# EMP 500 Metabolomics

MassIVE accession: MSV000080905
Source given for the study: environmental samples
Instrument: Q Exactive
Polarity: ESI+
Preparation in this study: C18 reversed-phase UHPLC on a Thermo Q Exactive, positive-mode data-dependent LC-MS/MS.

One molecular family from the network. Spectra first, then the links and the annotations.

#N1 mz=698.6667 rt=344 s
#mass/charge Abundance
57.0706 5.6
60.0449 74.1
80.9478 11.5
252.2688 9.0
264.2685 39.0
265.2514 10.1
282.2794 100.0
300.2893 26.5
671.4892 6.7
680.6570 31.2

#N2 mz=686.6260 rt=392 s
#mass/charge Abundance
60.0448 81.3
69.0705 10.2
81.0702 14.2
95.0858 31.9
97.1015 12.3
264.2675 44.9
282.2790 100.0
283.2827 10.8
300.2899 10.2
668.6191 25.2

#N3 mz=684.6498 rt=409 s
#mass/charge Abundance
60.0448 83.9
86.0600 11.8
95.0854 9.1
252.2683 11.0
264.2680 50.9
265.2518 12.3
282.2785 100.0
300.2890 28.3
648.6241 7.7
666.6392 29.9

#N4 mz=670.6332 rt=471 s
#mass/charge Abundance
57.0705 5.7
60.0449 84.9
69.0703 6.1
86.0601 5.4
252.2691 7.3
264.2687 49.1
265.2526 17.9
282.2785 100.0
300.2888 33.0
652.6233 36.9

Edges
N1 - N4: 28.0336 (+C2H4)
N3 - N4: 14.0167 (+CH2)
N2 - N4: 15.9928 (+O)

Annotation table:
N4: Assigned ions: 282.2785 C18H36NO+, 264.2687 C18H34N+, 60.0449 C2H6NO+. Likely formula C41H83NO5 ([M+H]+, ion C41H84NO5+). Class: Sphingolipids.
N1: Likely formula C43H87NO5 ([M+H]+, ion C43H88NO5+). Class: Sphingolipids.
N3: Composition C42H86NO5+; not identified further.
N2: Composition C41H84NO6+; not identified further.
